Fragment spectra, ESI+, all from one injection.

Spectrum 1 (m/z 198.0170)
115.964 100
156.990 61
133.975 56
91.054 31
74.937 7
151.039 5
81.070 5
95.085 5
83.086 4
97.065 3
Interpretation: Not annotated. Retention 8.0 min.

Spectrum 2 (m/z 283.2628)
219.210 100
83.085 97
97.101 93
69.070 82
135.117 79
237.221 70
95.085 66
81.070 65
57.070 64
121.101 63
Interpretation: C18H34O2, [M+H]+: FA 18:1 or an isomer (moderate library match). Retention 8.0 min.
Fragment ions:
  219.210 = C16H27+ (C2H8O2 lost)
  135.117 = C10H15+
  97.101 = C7H13+
  95.085 = C7H11+
  83.085 = C6H11+
  81.070 = C6H9+
  69.070 = C5H9+
  57.070 = C4H9+

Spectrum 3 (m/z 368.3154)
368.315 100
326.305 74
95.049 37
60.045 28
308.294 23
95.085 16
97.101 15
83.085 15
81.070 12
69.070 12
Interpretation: Best ion formula, uncertain: C22H42NO3+. Retention 8.0 min.
Fragment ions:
  368.315 = C22H42NO3+ (precursor)
  326.305 = C20H40NO2+ (C2H2O lost)
  308.294 = C20H38NO+ (C2H4O2 lost)
  97.101 = C7H13+
  95.085 = C7H11+
  95.049 = C6H7O+
  83.085 = C6H11+
  81.070 = C6H9+
  69.070 = C5H9+
  60.045 = C2H6NO+

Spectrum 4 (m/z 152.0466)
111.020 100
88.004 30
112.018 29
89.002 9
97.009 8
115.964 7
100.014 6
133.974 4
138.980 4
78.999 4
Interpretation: Unknown. Retention 8.1 min.

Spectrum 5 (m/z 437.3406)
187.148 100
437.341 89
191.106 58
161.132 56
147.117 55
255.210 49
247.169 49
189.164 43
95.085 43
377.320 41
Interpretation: Composition C30H45O2+; not identified further. Retention 8.1 min.
Fragment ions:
  437.341 = C30H45O2+ (precursor)
  377.320 = C28H41+ (C2H4O2 lost)
  255.210 = C19H27+
  247.169 = C16H23O2+
  191.106 = C12H15O2+
  189.164 = C14H21+
  187.148 = C14H19+
  161.132 = C12H17+
  147.117 = C11H15+
  95.085 = C7H11+

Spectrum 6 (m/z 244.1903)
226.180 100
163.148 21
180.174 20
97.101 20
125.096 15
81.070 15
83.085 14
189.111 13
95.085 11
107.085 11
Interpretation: C13H26NO3+; most likely C13H25NO3 as [M+H]+. No structure assigned. Likely class: Fatty Acyls. Retention 8.1 min.
Possible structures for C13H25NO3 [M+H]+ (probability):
  13-amino-13-oxotridecanoic acid, NC(=O)CCCCCCCCCCCC(=O)O (in silico) 0.21
  something else 0.79
Fragment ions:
  226.180 = C13H24NO2+ (H2O lost)
  180.174 = C12H22N+ (CH2O2 + H2O lost)
  163.148 = C12H19+ (CH7NO3 lost)
  107.085 = C8H11+
  97.101 = C7H13+
  95.085 = C7H11+
  83.085 = C6H11+
  81.070 = C6H9+

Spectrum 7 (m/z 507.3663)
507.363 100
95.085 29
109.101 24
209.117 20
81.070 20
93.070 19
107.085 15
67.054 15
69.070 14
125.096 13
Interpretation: Unassigned. Retention 8.1 min.

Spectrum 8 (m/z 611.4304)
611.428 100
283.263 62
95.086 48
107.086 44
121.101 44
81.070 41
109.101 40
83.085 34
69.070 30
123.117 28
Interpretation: C38H59O6+ fits the precursor and fragments; [M+H]+ of C38H58O6. Structure not assigned. Retention 8.1 min.
Fragment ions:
  611.428 = C38H59O6+ (precursor)
  283.263 = C18H35O2+
  123.117 = C9H15+
  109.101 = C8H13+
  107.086 = C8H11+
  95.086 = C7H11+
  83.085 = C6H11+
  81.070 = C6H9+
  69.070 = C5H9+

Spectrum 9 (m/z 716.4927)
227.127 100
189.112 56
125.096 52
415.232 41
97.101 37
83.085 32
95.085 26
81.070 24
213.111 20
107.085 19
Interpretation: C38H70NO11+; most likely C38H66O11 as [M+NH4]+. No structure assigned. Retention 8.2 min.
Fragment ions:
  415.232 = C21H35O8+
  227.127 = C12H19O4+
  213.111 = C11H17O4+
  189.112 = C9H17O4+
  107.085 = C8H11+
  97.101 = C7H13+
  95.085 = C7H11+
  83.085 = C6H11+
  81.070 = C6H9+

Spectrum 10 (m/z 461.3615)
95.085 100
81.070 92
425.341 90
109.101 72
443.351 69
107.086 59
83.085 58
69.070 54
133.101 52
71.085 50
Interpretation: Composition C29H49O4+; not identified further. Retention 8.2 min.
Fragment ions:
  443.351 = C29H47O3+ (H2O lost)
  425.341 = C29H45O2+ (2 H2O lost)
  133.101 = C10H13+
  109.101 = C8H13+
  107.086 = C8H11+
  95.085 = C7H11+
  83.085 = C6H11+
  81.070 = C6H9+
  71.085 = C5H11+
  69.070 = C5H9+

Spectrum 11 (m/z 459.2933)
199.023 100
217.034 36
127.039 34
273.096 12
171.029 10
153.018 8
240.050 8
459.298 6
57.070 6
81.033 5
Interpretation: C24H43O8+; most likely C24H42O8 as [M+H]+. No structure assigned. Likely class: Carboxylic acids and derivatives. Retention 8.2 min.
Possible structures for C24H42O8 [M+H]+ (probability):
  tetrabutyl butane-1,2,3,4-tetracarboxylate, CCCCOC(=O)CC(C(=O)OCCCC)C(CC(=O)OCCCC)C(=O)OCCCC 0.37
  tetrakis(2-methylpropyl) butane-1,2,3,4-tetracarboxylate, CC(C)COC(=O)CC(C(=O)OCC(C)C)C(CC(=O)OCC(C)C)C(=O)OCC(C)C 0.13
  tetrabutan-2-yl butane-1,2,3,4-tetracarboxylate, CCC(C)OC(=O)CC(C(=O)OC(C)CC)C(CC(=O)OC(C)CC)C(=O)OC(C)CC 0.04
  tetratert-butyl butane-1,2,3,4-tetracarboxylate, CC(C)(C)OC(=O)CC(C(=O)OC(C)(C)C)C(CC(=O)OC(C)(C)C)C(=O)OC(C)(C)C 0.03
  something else 0.43
Fragment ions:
  459.298 = C24H43O8+ (precursor)
  273.096 = C12H17O7+
  217.034 = C8H9O7+
  199.023 = C8H7O6+
  171.029 = C7H7O5+
  153.018 = C7H5O4+
  127.039 = C6H7O3+
  81.033 = C5H5O+
  57.070 = C4H9+

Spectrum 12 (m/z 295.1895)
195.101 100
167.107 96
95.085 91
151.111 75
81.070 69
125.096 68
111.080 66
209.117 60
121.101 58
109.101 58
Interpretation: Composition C17H27O4+; not identified further. Retention 8.2 min.
Fragment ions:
  209.117 = C12H17O3+ (C5H10O lost)
  195.101 = C11H15O3+
  167.107 = C10H15O2+
  151.111 = C10H15O+
  111.080 = C7H11O+
  109.101 = C8H13+
  95.085 = C7H11+
  81.070 = C6H9+

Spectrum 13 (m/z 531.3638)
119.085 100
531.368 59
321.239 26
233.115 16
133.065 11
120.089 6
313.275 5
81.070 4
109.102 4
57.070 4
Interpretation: Not annotated. Retention 8.2 min.

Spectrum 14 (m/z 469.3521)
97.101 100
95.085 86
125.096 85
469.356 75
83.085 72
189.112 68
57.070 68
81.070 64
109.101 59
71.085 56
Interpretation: Unassigned. Retention 8.3 min.

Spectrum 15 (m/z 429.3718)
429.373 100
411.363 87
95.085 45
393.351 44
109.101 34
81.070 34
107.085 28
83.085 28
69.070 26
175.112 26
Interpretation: C29H49O2+; most likely C29H48O2 as [M+H]+. No structure assigned. Likely class: Steroids and steroid derivatives. Retention 8.3 min.
Possible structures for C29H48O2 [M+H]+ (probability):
  Stigmastane-3,6-dione, CCC(CCC(C)C1CCC2C3CC(=O)C4CC(=O)CCC4(C)C3CCC12C)C(C)C 0.10
  CCC(CCC(C)C1CCC2C3C(=O)C=C4CC(O)CCC4(C)C3CCC12C)C(C)C 0.08
  something else 0.82
Fragment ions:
  429.373 = C29H49O2+ (precursor)
  411.363 = C29H47O+ (H2O lost)
  393.351 = C29H45+ (2 H2O lost)
  175.112 = C12H15O+
  109.101 = C8H13+
  107.085 = C8H11+
  95.085 = C7H11+
  83.085 = C6H11+
  81.070 = C6H9+
  69.070 = C5H9+

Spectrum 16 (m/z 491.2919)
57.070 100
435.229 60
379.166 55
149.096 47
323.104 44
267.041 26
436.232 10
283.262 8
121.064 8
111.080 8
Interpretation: C28H44O5P+; most likely C28H43O5P as [M+H]+. No structure assigned. Retention 8.3 min.
Fragment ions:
  435.229 = C24H36O5P+ (C4H8 lost)
  379.166 = C20H28O5P+
  323.104 = C16H20O5P+
  283.262 = C18H35O2+
  267.041 = C12H12O5P+
  149.096 = C10H13O+
  121.064 = C8H9O+
  111.080 = C7H11O+
  57.070 = C4H9+

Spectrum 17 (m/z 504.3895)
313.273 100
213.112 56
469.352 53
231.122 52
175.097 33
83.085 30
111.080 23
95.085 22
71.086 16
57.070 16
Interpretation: C27H54NO7+; most likely C27H50O7 as [M+NH4]+. No structure assigned. Retention 8.4 min.
Fragment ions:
  469.352 = C27H49O6+ (H2O + NH3 lost)
  313.273 = C19H37O3+
  231.122 = C11H19O5+
  213.112 = C11H17O4+
  175.097 = C8H15O4+
  111.080 = C7H11O+
  95.085 = C7H11+
  83.085 = C6H11+
  71.086 = C5H11+
  57.070 = C4H9+

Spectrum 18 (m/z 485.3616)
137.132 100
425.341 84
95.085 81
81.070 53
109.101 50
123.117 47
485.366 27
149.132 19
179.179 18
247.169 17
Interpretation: Composition C31H49O4+; not identified further. Likely class: Prenol lipids. Retention 8.4 min.
Fragment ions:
  485.366 = C31H49O4+ (precursor)
  425.341 = C29H45O2+ (C2H4O2 lost)
  247.169 = C16H23O2+
  179.179 = C13H23+
  149.132 = C11H17+
  137.132 = C10H17+
  123.117 = C9H15+
  109.101 = C8H13+
  95.085 = C7H11+
  81.070 = C6H9+

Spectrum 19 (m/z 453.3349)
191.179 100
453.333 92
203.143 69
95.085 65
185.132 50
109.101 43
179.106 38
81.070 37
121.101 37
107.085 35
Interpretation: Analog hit: Ursolic acid | CC1CCC2(C(=O)O)CCC3(C)C(=CCC4C5(C)CCC(O)C(C)(C)C5CCC43C)C2C1C | [M+H-H2O]+ | delta +13.9793 | +O -H2. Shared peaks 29, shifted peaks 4. Ion formula C30H45O3+. The link is tentative. Retention 8.4 min.
Fragment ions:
  453.333 = C30H45O3+ (precursor)
  203.143 = C14H19O+
  191.179 = C14H23+
  109.101 = C8H13+
  107.085 = C8H11+
  95.085 = C7H11+
  81.070 = C6H9+

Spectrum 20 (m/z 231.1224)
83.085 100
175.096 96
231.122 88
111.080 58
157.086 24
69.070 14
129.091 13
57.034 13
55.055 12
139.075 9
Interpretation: Composition C11H19O5+; not identified further. Possibly an in-source product of scan 17. Retention 8.4 min.
Fragment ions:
  231.122 = C11H19O5+ (precursor)
  175.096 = C8H15O4+ (C3H4O lost)
  157.086 = C8H13O3+ (C3H6O2 lost)
  139.075 = C8H11O2+ (C3H8O3 lost)
  129.091 = C7H13O2+
  111.080 = C7H11O+
  83.085 = C6H11+
  69.070 = C5H9+
  57.034 = C3H5O+
  55.055 = C4H7+

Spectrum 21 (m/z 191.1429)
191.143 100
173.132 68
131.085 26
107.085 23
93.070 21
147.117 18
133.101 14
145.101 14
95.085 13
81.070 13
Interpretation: Composition C13H19O+; not identified further. Retention 8.4 min.
Fragment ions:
  191.143 = C13H19O+ (precursor)
  173.132 = C13H17+ (H2O lost)
  147.117 = C11H15+ (C2H4O lost)
  145.101 = C11H13+ (C2H6O lost)
  133.101 = C10H13+ (C3H6O lost)
  131.085 = C10H11+ (C3H8O lost)
  107.085 = C8H11+ (C5H8O lost)
  95.085 = C7H11+ (C6H8O lost)
  93.070 = C7H9+ (C6H10O lost)
  81.070 = C6H9+

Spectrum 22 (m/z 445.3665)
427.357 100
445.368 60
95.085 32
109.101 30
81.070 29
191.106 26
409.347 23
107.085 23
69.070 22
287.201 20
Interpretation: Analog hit: cholestan-6-oxo-3,5-diol (LMST01010126) | CC(C)CCCC(C)C1CCC2C3CC(=O)C4(O)CC(O)CCC4(C)C3CCC12C | [M+H-H2O]+ | delta +44.0262 | +C2H4O. (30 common, 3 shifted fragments) That gives C29H49O3+. The link is tentative. Retention 8.5 min.
Fragment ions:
  445.368 = C29H49O3+ (precursor)
  427.357 = C29H47O2+ (H2O lost)
  409.347 = C29H45O+ (2 H2O lost)
  109.101 = C8H13+
  107.085 = C8H11+
  95.085 = C7H11+
  81.070 = C6H9+
  69.070 = C5H9+

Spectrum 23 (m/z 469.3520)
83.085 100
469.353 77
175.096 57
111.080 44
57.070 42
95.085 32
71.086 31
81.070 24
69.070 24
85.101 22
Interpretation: Best ion formula, uncertain: C27H49O6+. Likely class: Glycerolipids. Retention 8.5 min.
Fragment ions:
  469.353 = C27H49O6+ (precursor)
  175.096 = C8H15O4+
  111.080 = C7H11O+
  95.085 = C7H11+
  85.101 = C6H13+
  83.085 = C6H11+
  81.070 = C6H9+
  71.086 = C5H11+
  69.070 = C5H9+
  57.070 = C4H9+

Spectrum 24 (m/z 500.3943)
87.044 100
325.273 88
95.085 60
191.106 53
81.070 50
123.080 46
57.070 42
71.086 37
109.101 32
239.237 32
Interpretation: Best ion formula, uncertain: C28H54NO6+. Retention 8.5 min.
Fragment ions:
  325.273 = C20H37O3+
  239.237 = C16H31O+
  191.106 = C12H15O2+
  123.080 = C8H11O+
  109.101 = C8H13+
  95.085 = C7H11+
  87.044 = C4H7O2+
  81.070 = C6H9+
  71.086 = C5H11+
  57.070 = C4H9+

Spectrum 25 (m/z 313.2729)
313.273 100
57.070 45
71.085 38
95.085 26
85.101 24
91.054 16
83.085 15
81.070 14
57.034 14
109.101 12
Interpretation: Composition C19H37O3+; not identified further. Likely class: Glycerolipids. Retention 8.5 min.
Fragment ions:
  313.273 = C19H37O3+ (precursor)
  109.101 = C8H13+
  95.085 = C7H11+
  91.054 = C7H7+
  85.101 = C6H13+
  83.085 = C6H11+
  81.070 = C6H9+
  71.085 = C5H11+
  57.070 = C4H9+
  57.034 = C3H5O+

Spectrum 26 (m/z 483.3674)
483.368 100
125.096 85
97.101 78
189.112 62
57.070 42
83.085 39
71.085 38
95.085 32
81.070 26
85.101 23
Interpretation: Best ion formula, uncertain: C28H51O6+. Possibly formed in the source. Retention 8.5 min.
Fragment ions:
  483.368 = C28H51O6+ (precursor)
  189.112 = C9H17O4+
  97.101 = C7H13+
  95.085 = C7H11+
  85.101 = C6H13+
  83.085 = C6H11+
  81.070 = C6H9+
  71.085 = C5H11+
  57.070 = C4H9+

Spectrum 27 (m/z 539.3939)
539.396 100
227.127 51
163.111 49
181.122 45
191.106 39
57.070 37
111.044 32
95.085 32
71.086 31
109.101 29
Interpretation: Composition C31H55O7+; not identified further. Retention 8.6 min.
Fragment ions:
  539.396 = C31H55O7+ (precursor)
  227.127 = C12H19O4+
  191.106 = C12H15O2+
  181.122 = C11H17O2+
  163.111 = C11H15O+
  111.044 = C6H7O2+
  109.101 = C8H13+
  95.085 = C7H11+
  71.086 = C5H11+
  57.070 = C4H9+

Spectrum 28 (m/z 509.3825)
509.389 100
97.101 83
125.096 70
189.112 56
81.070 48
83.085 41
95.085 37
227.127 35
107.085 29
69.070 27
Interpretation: No annotation. Retention 8.6 min.

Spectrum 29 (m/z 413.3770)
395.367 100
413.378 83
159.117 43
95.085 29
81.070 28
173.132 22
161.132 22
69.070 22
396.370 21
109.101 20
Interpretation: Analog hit: 7alpha-Hydroxycholesterol | CC(C)CCCC(C)C1CCC2C3C(O)C=C4CC(O)CCC4(C)C3CCC12C | [M+H-H2O]+ | delta +28.0313 | +C2H4. 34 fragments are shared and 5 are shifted. Ion formula C29H49O+. Retention 8.7 min.
Fragment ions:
  413.378 = C29H49O+ (precursor)
  395.367 = C29H47+ (H2O lost)
  173.132 = C13H17+
  161.132 = C12H17+
  159.117 = C12H15+
  109.101 = C8H13+
  95.085 = C7H11+
  81.070 = C6H9+
  69.070 = C5H9+

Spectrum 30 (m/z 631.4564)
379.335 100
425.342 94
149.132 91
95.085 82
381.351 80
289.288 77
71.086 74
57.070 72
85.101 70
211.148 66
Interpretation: C38H63O7+; most likely C38H62O7 as [M+H]+. No structure assigned. Retention 8.7 min.
Fragment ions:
  425.342 = C29H45O2+
  381.351 = C28H45+
  379.335 = C28H43+
  289.288 = C21H37+
  211.148 = C16H19+
  149.132 = C11H17+
  95.085 = C7H11+
  85.101 = C6H13+
  71.086 = C5H11+
  57.070 = C4H9+

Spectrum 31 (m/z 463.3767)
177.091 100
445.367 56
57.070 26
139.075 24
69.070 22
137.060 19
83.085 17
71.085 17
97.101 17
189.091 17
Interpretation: Composition C29H51O4+; not identified further. Retention 8.7 min.
Fragment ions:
  445.367 = C29H49O3+ (H2O lost)
  189.091 = C12H13O2+
  177.091 = C11H13O2+
  139.075 = C8H11O2+
  137.060 = C8H9O2+
  97.101 = C7H13+
  83.085 = C6H11+
  71.085 = C5H11+
  69.070 = C5H9+
  57.070 = C4H9+

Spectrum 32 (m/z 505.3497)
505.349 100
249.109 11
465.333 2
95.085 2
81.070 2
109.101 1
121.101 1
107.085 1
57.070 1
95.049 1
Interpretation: C28H50NaO6+; most likely C28H50O6 as [M+Na]+. No structure assigned. Retention 8.7 min.
Fragment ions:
  505.349 = C28H50NaO6+ (precursor)
  249.109 = C12H18NaO4+
  109.101 = C8H13+
  107.085 = C8H11+
  95.085 = C7H11+
  95.049 = C6H7O+
  81.070 = C6H9+
  57.070 = C4H9+

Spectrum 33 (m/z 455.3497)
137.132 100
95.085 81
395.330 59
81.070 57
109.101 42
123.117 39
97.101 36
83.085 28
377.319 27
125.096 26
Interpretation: C30H47O3+; most likely C30H46O3 as [M+H]+. No structure assigned. Retention 8.7 min.
Fragment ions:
  395.330 = C28H43O+ (C2H4O2 lost)
  377.319 = C28H41+ (C2H6O3 lost)
  137.132 = C10H17+
  123.117 = C9H15+
  109.101 = C8H13+
  97.101 = C7H13+
  95.085 = C7H11+
  83.085 = C6H11+
  81.070 = C6H9+

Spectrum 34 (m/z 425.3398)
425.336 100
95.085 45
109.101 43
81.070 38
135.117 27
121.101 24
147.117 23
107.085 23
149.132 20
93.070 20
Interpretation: Unknown. Retention 8.7 min.

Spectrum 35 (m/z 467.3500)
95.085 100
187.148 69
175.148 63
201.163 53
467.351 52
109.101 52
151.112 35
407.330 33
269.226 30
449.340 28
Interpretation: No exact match. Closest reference: a known compound, CC(=CCCC(C)C1CCC2(C)C3=CCC4C(C)(C)C(=O)CCC4(C)C3CCC12C)C(=O)O ([M+H]+ 455.3520), shifted by +12.0000 (+C). 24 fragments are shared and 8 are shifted. That gives C31H46O3 ([M+H]+). The formula is firmer than the structure. Retention 8.7 min.
Fragment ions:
  467.351 = C31H47O3+ (precursor)
  449.340 = C31H45O2+ (H2O lost)
  201.163 = C15H21+
  187.148 = C14H19+
  175.148 = C13H19+
  109.101 = C8H13+
  95.085 = C7H11+

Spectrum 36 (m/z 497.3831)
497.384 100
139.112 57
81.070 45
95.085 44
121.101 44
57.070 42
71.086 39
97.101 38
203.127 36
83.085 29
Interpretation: Formula C29H52O6 ([M+H]+), rings plus double bonds: 4. No structure assigned. Retention 8.8 min.
Fragment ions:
  497.384 = C29H53O6+ (precursor)
  203.127 = C10H19O4+
  139.112 = C9H15O+
  97.101 = C7H13+
  95.085 = C7H11+
  83.085 = C6H11+
  81.070 = C6H9+
  71.086 = C5H11+
  57.070 = C4H9+

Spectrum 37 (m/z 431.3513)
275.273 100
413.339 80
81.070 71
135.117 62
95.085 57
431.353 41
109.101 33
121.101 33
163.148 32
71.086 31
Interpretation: Composition C28H47O3+; not identified further. Retention 8.8 min.
Fragment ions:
  431.353 = C28H47O3+ (precursor)
  275.273 = C20H35+
  163.148 = C12H19+
  135.117 = C10H15+
  109.101 = C8H13+
  95.085 = C7H11+
  81.070 = C6H9+
  71.086 = C5H11+

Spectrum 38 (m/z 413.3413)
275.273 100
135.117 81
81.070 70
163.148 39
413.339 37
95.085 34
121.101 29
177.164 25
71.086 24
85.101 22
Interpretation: Composition C28H45O2+; not identified further. Retention 8.8 min.
Fragment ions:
  413.339 = C28H45O2+ (precursor)
  275.273 = C20H35+
  177.164 = C13H21+
  163.148 = C12H19+
  135.117 = C10H15+
  95.085 = C7H11+
  85.101 = C6H13+
  81.070 = C6H9+
  71.086 = C5H11+

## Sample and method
Source given for the study: built environment
MS platform: Q Exactive
Study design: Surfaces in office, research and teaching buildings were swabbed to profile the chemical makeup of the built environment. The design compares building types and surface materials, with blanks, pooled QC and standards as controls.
Sample: extract: 50% ethanol; method: C18 positive ESI Q Exactive Plus
Study: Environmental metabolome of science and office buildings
Keywords: built environment
Accession: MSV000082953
